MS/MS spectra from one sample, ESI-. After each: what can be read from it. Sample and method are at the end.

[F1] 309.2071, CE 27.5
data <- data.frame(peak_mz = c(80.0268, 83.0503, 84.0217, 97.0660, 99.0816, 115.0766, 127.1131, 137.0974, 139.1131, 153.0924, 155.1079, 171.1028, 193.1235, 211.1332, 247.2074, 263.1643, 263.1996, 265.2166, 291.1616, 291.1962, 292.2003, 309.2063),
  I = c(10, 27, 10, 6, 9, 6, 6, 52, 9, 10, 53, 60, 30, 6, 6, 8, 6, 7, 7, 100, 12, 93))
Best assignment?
Composition C18H29O4-; not identified further. Confidence 1.00.
Annotated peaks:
83.0503 C5H7O-
97.0660 C6H9O-
99.0816 C6H11O-
115.0766 C6H11O2-
127.1131 C8H15O-
137.0974 C9H13O-
139.1131 C9H15O-
153.0924 C9H13O2-
155.1079 C9H15O2-
171.1028 C9H15O3-
193.1235 C12H17O2-
247.2074 C17H27O-
265.2166 C17H29O2-
291.1962 C18H27O3-
309.2063 C18H29O4- (precursor)

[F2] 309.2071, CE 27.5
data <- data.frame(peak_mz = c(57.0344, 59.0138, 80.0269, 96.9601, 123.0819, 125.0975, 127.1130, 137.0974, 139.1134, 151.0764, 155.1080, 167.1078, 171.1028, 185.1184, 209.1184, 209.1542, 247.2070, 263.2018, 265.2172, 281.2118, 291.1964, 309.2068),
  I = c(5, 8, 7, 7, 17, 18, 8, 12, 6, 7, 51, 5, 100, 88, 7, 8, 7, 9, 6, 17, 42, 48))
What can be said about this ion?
Composition C18H29O4-; not identified further. Confidence 1.00.
Annotated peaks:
57.0344 C3H5O-
59.0138 C2H3O2-
123.0819 C8H11O-
125.0975 C8H13O-
127.1130 C8H15O-
137.0974 C9H13O-
139.1134 C9H15O-
151.0764 C9H11O2-
155.1080 C9H15O2-
167.1078 C10H15O2-
171.1028 C9H15O3-
185.1184 C10H17O3-
209.1184 C12H17O3-
209.1542 C13H21O2-
247.2070 C17H27O-
263.2018 C17H27O2-
265.2172 C17H29O2-
281.2118 C17H29O3-
291.1964 C18H27O3-
309.2068 C18H29O4- (precursor)

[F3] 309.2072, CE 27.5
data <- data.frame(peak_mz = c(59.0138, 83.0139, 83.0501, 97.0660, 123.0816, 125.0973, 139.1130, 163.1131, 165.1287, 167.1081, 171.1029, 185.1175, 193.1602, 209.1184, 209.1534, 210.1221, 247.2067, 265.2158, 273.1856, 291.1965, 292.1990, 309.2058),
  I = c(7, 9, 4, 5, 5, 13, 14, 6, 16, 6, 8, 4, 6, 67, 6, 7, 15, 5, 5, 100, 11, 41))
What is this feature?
Composition C18H29O4-; not identified further. Class: Fatty Acyls. Confidence 1.00.
Annotated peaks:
59.0138 C2H3O2-
83.0139 C4H3O2-
83.0501 C5H7O-
97.0660 C6H9O-
123.0816 C8H11O-
125.0973 C8H13O-
139.1130 C9H15O-
163.1131 C11H15O-
165.1287 C11H17O-
167.1081 C10H15O2-
171.1029 C9H15O3-
193.1602 C13H21O-
209.1184 C12H17O3-
247.2067 C17H27O-
273.1856 C18H25O2-
291.1965 C18H27O3-
309.2058 C18H29O4- (precursor)

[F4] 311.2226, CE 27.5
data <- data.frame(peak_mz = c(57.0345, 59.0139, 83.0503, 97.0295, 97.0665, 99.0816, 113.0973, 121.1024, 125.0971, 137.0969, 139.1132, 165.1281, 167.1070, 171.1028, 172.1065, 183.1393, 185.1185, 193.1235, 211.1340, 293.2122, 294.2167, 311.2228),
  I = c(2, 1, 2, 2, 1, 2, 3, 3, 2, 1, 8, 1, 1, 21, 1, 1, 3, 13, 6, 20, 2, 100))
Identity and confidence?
Composition C18H31O4-; not identified further. Class: Fatty Acyls. Confidence 1.00.
Annotated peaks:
57.0345 C3H5O-
59.0139 C2H3O2-
83.0503 C5H7O-
97.0295 C5H5O2-
99.0816 C6H11O-
113.0973 C7H13O-
121.1024 C9H13-
125.0971 C8H13O-
139.1132 C9H15O-
165.1281 C11H17O-
167.1070 C10H15O2-
171.1028 C9H15O3-
185.1185 C10H17O3-
193.1235 C12H17O2-
211.1340 C12H19O3-
293.2122 C18H29O3-
311.2228 C18H31O4- (precursor)

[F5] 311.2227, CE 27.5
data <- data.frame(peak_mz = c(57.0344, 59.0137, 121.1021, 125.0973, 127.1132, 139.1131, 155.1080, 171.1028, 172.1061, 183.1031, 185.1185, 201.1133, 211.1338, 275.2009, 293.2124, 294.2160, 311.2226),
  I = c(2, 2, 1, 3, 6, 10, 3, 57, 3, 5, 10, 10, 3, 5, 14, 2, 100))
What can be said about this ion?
Composition C18H31O4-; not identified further. Confidence 1.00.
Annotated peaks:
125.0973 C8H13O-
127.1132 C8H15O-
139.1131 C9H15O-
155.1080 C9H15O2-
171.1028 C9H15O3-
183.1031 C10H15O3-
185.1185 C10H17O3-
201.1133 C10H17O4-
211.1338 C12H19O3-
293.2124 C18H29O3-
311.2226 C18H31O4- (precursor)

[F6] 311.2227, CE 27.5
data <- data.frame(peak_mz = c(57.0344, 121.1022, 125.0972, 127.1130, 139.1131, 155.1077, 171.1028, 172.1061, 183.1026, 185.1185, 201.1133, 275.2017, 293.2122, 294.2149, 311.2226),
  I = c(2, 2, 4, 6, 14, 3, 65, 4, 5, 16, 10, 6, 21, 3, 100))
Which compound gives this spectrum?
Composition C18H31O4-; not identified further. Confidence 1.00.
Annotated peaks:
125.0972 C8H13O-
127.1130 C8H15O-
139.1131 C9H15O-
155.1077 C9H15O2-
171.1028 C9H15O3-
183.1026 C10H15O3-
185.1185 C10H17O3-
201.1133 C10H17O4-
275.2017 C18H27O2-
293.2122 C18H29O3-
311.2226 C18H31O4- (precursor)

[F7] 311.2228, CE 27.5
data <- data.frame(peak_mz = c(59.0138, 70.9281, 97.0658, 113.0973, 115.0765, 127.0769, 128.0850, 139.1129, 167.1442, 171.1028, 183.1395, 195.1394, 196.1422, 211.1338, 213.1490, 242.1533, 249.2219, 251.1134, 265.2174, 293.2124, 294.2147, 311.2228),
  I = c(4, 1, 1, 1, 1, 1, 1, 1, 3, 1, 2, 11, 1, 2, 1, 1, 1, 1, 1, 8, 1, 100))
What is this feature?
Composition C18H31O4-; not identified further. Class: Fatty Acyls. Confidence 1.00.
Annotated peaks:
59.0138 C2H3O2-
97.0658 C6H9O-
113.0973 C7H13O-
115.0765 C6H11O2-
127.0769 C7H11O2-
139.1129 C9H15O-
167.1442 C11H19O-
171.1028 C9H15O3-
183.1395 C11H19O2-
195.1394 C12H19O2-
211.1338 C12H19O3-
213.1490 C12H21O3-
249.2219 C17H29O-
265.2174 C17H29O2-
293.2124 C18H29O3-
311.2228 C18H31O4- (precursor)

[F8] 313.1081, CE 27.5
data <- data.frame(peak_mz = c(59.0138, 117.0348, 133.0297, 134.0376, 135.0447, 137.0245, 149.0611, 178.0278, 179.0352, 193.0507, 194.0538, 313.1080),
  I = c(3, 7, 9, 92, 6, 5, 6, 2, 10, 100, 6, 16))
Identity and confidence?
C18H18O5, seen as [M-H]-. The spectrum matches p-Hydroxyphenethyl trans-ferulate, COc1cc(C=CC(=O)OCCc2ccc(O)cc2)ccc1O (MSI level 2). (Cinnamic acids and derivatives).
Annotated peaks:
117.0348 C8H5O-
133.0297 C8H5O2-
134.0376 C8H6O2-•
135.0447 C8H7O2- (piece *OCCc1ccc(O)cc1)
137.0245 C7H5O3-
149.0611 C9H9O2- (piece *C=Cc1ccc(O)c(OC)c1)
179.0352 C9H7O4- caffeate
193.0507 C10H9O4- (piece *OC(=O)C=Cc1ccc(O)c(OC)c1)
313.1080 C18H17O5- (precursor)

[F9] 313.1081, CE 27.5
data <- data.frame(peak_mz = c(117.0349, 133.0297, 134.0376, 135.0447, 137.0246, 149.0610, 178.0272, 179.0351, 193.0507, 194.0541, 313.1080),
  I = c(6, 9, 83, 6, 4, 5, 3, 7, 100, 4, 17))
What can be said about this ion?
Neutral formula C18H18O5 ([M-H]-); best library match p-Hydroxyphenethyl trans-ferulate, SMILES COc1cc(C=CC(=O)OCCc2ccc(O)cc2)ccc1O. Belongs to Phenylpropanoids and polyketides > Cinnamic acids and derivatives.
Annotated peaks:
117.0349 C8H5O-
133.0297 C8H5O2-
134.0376 C8H6O2-•
135.0447 C8H7O2- (piece *OCCc1ccc(O)cc1)
137.0246 C7H5O3-
149.0610 C9H9O2- (piece *C=Cc1ccc(O)c(OC)c1)
179.0351 C9H7O4- caffeate
193.0507 C10H9O4- (piece *OC(=O)C=Cc1ccc(O)c(OC)c1)
313.1080 C18H17O5- (precursor)

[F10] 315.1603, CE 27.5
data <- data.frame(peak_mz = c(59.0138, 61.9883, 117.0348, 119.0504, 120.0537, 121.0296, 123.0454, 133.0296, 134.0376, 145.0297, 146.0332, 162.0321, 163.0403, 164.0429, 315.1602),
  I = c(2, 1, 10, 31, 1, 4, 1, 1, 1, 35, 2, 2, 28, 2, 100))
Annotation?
C19H23O4-; most likely C19H24O4 as [M-H]-. No structure assigned. Confidence 0.95.
Possible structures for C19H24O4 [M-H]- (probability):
0.07 C=CC(C)(O)CCC=C(C)COC(=O)C=Cc1ccc(O)cc1
0.06 CC1=CCC(C(C)(O)COC(=O)C=Cc2ccc(O)cc2)CC1
0.04 C=CC1(C)CCC(OC(=O)C=Cc2ccc(O)cc2)C(C)(C)O1
0.83 other
Annotated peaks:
59.0138 C2H3O2-
117.0348 C8H5O-
119.0504 C8H7O-
121.0296 C7H5O2-
123.0454 C7H7O2-
145.0297 C9H5O2-
163.0403 C9H7O3-
315.1602 C19H23O4- (precursor)

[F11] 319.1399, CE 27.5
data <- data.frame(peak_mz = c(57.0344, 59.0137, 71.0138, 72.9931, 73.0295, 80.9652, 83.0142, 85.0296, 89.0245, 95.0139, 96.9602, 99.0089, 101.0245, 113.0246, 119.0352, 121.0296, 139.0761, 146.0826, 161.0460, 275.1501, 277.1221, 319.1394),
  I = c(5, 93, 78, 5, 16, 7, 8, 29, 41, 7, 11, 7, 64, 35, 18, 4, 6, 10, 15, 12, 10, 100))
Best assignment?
Composition C14H23O8-; not identified further. Confidence 1.00.
Annotated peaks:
57.0344 C3H5O-
59.0137 C2H3O2-
71.0138 C3H3O2-
72.9931 C2HO3-
73.0295 C3H5O2-
83.0142 C4H3O2-
85.0296 C4H5O2-
89.0245 C3H5O3-
95.0139 C5H3O2-
99.0089 C4H3O3-
101.0245 C4H5O3-
113.0246 C5H5O3-
119.0352 C4H7O4-
121.0296 C7H5O2-
139.0761 C8H11O2-
161.0460 C6H9O5-
275.1501 C13H23O6-
319.1394 C14H23O8- (precursor)

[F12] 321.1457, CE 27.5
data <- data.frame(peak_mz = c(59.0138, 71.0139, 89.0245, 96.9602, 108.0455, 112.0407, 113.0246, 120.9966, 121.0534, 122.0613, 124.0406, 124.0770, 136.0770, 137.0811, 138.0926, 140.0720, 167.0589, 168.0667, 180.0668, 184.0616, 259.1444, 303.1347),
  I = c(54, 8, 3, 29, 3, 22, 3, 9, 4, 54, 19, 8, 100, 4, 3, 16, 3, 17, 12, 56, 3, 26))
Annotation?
Ion formula probably C16H21N2O5-. Confidence 0.90.
Annotated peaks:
59.0138 C2H3O2-
71.0139 C3H3O2-
112.0407 C5H6NO2-
122.0613 C7H8NO-
124.0406 C6H6NO2-
124.0770 C7H10NO-
136.0770 C8H10NO-
140.0720 C7H10NO2-
168.0667 C8H10NO3-
180.0668 C9H10NO3-
184.0616 C8H10NO4-
303.1347 C16H19N2O4-

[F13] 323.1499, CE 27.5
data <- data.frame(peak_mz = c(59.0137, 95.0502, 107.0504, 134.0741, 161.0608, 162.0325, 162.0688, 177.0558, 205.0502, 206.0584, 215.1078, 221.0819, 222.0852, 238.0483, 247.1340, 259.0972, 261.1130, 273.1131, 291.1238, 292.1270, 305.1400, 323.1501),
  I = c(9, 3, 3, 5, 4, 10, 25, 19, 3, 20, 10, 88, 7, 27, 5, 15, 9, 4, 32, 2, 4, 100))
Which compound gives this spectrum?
Composition C17H23O6-; not identified further. Confidence 0.99.
Annotated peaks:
59.0137 C2H3O2-
161.0608 C10H9O2-
162.0325 C9H6O3-•
162.0688 C10H10O2-•
177.0558 C10H9O3-
206.0584 C11H10O4-•
215.1078 C14H15O2-
221.0819 C12H13O4-
238.0483 C11H10O6-•
247.1340 C15H19O3-
259.0972 C15H15O4-
261.1130 C15H17O4-
273.1131 C16H17O4-
291.1238 C16H19O5-
305.1400 C17H21O5-
323.1501 C17H23O6- (precursor)

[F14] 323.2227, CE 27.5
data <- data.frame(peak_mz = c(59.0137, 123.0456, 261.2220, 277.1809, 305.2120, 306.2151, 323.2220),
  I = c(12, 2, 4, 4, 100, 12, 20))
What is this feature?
C19H31O4-; most likely C19H32O4 as [M-H]-. No structure assigned. Confidence 0.97.
Annotated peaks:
59.0137 C2H3O2-
261.2220 C18H29O-
277.1809 C17H25O3-
305.2120 C19H29O3-
323.2220 C19H31O4- (precursor)

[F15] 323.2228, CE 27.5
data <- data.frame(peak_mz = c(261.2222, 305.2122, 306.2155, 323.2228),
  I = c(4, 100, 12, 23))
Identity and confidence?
C19H31O4-; most likely C19H32O4 as [M-H]-. No structure assigned. Confidence 0.98.
Annotated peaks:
261.2222 C18H29O-
305.2122 C19H29O3-
323.2228 C19H31O4- (precursor)

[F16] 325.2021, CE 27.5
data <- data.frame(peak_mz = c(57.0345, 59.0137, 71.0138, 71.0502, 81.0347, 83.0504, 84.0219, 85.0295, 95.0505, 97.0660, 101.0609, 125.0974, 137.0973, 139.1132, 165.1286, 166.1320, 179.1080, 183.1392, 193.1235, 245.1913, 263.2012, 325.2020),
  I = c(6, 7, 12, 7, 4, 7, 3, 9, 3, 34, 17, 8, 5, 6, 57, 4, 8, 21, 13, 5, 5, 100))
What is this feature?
C18H29O5-; most likely C18H30O5 as [M-H]-. No structure assigned. Confidence 0.99.
Annotated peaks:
57.0345 C3H5O-
59.0137 C2H3O2-
71.0138 C3H3O2-
71.0502 C4H7O-
81.0347 C5H5O-
83.0504 C5H7O-
85.0295 C4H5O2-
95.0505 C6H7O-
97.0660 C6H9O-
101.0609 C5H9O2-
125.0974 C8H13O-
137.0973 C9H13O-
139.1132 C9H15O-
165.1286 C11H17O-
179.1080 C11H15O2-
183.1392 C11H19O2-
193.1235 C12H17O2-
245.1913 C17H25O-
263.2012 C17H27O2-
325.2020 C18H29O5- (precursor)

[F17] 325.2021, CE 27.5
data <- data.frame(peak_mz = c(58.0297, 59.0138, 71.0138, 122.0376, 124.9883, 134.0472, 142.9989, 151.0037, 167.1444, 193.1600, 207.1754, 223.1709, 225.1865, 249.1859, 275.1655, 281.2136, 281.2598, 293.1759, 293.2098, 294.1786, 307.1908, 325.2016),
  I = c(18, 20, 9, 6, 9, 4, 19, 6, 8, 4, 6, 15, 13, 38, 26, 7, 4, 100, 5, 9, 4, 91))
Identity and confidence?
C18H29O5-; most likely C18H30O5 as [M-H]-. No structure assigned. Confidence 0.94.
Possible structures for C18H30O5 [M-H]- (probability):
0.18 11-(2-methoxy-3,4-dimethyl-5-oxofuran-2-yl)undecanoic acid, COC1(CCCCCCCCCCC(=O)O)OC(=O)C(C)=C1C
0.05 COC(=O)CCCCCCCCCCC1(O)OC(=O)C(C)=C1C
0.03 CCC=C(C)C=CCCCC1(OC)CC(C)C(CC(=O)O)OO1
0.74 other
Annotated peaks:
59.0138 C2H3O2-
71.0138 C3H3O2-
142.9989 C5H3O5-
167.1444 C11H19O-
207.1754 C14H23O-
223.1709 C14H23O2-
225.1865 C14H25O2-
249.1859 C16H25O2-
275.1655 C17H23O3-
281.2136 C17H29O3-
293.1759 C17H25O4-
307.1908 C18H27O4-
325.2016 C18H29O5- (precursor)

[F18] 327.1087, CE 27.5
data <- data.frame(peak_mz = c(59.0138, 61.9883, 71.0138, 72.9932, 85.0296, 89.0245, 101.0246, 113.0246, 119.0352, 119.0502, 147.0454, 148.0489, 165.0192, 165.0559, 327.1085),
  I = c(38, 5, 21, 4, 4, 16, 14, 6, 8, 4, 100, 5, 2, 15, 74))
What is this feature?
C15H19O8-; most likely C15H20O8 as [M-H]-. No structure assigned. Confidence 1.00.
Possible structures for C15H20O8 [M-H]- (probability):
0.22 O=C(O)C(Cc1ccccc1)OC1OC(CO)C(O)C(O)C1O (in silico)
0.78 other
Annotated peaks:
59.0138 C2H3O2-
71.0138 C3H3O2-
85.0296 C4H5O2-
89.0245 C3H5O3-
101.0246 C4H5O3-
113.0246 C5H5O3-
119.0352 C4H7O4-
147.0454 C9H7O2-
165.0559 C9H9O3-
327.1085 C15H19O8- (precursor)

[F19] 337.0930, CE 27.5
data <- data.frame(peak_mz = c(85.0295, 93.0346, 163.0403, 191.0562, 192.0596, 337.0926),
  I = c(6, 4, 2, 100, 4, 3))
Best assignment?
[M-H]- of C16H18O8. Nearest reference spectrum 1,3,4-trihydroxy-5-[(E)-3-(4-hydroxyphenyl)prop-2-enoyl]oxycyclohexane-1-carboxylic acid, O=C(C=Cc1ccc(O)cc1)OC1CC(O)(C(=O)O)CC(O)C1O; the fit is partial, so an isomer is as likely.
Annotated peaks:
93.0346 C6H5O-
163.0403 C9H7O3-
191.0562 C7H11O6-
337.0926 C16H17O8- (precursor)

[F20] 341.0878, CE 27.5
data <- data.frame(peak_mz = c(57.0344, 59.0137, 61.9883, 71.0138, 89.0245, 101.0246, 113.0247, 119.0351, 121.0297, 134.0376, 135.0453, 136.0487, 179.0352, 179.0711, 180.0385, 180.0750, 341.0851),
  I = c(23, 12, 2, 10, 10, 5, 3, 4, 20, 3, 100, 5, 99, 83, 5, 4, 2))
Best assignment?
C15H17O9-; most likely C15H18O9 as [M-H]-. No structure assigned. Confidence 0.99.
Annotated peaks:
57.0344 C3H5O-
59.0137 C2H3O2-
71.0138 C3H3O2-
89.0245 C3H5O3-
101.0246 C4H5O3-
121.0297 C7H5O2-
135.0453 C8H7O2-
179.0352 C9H7O4-
179.0711 C10H11O3-
341.0851 C15H17O9- (precursor)

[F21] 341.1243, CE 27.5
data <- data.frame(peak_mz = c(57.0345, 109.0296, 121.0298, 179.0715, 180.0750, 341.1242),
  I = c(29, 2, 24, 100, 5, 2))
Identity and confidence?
C16H21O8-; most likely C16H22O8 as [M-H]-. No structure assigned. Class: Organooxygen compounds. Confidence 0.98.
Possible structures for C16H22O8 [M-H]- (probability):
0.10 Myzodendrone, CC(=O)CCc1ccc(O)c(OC2OC(CO)C(O)C(O)C2O)c1
0.06 CC(=O)CCc1ccc(OC2OC(CO)C(O)C(O)C2O)c(O)c1
0.84 other
Annotated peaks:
57.0345 C3H5O-
121.0298 C7H5O2-
179.0715 C10H11O3-
341.1242 C16H21O8- (precursor)

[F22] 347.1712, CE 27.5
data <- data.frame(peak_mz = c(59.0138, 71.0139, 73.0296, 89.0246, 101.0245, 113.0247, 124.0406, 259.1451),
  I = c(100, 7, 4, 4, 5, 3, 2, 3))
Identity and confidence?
C16H27O8-; most likely C16H28O8 as [M-H]-. No structure assigned. Class: Fatty Acyls. Confidence 0.98.
Annotated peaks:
59.0138 C2H3O2-
71.0139 C3H3O2-
73.0296 C3H5O2-
89.0246 C3H5O3-
101.0245 C4H5O3-

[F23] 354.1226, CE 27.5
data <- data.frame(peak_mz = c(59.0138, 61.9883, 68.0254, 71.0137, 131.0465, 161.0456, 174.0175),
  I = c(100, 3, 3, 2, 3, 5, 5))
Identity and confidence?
No annotation.

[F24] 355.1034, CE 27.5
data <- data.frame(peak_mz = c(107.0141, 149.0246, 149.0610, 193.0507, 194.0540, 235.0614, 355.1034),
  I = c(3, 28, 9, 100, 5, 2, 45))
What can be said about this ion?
C16H19O9-; most likely C16H20O9 as [M-H]-. No structure assigned. Confidence 1.00.
Annotated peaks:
149.0246 C8H5O3-
149.0610 C9H9O2-
193.0507 C10H9O4-
355.1034 C16H19O9- (precursor)

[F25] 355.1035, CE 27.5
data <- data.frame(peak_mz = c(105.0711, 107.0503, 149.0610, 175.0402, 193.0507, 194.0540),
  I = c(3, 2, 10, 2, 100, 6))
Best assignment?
C16H19O9-; most likely C16H20O9 as [M-H]-. No structure assigned. Confidence 1.00.
Annotated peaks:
149.0610 C9H9O2-
193.0507 C10H9O4-

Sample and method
Organism listed for the study: Coriandrum sativum
MS platform: Q Exactive
Project: Reference metabolome of Coriandrum sativum, several tissues, redundant spectra removed
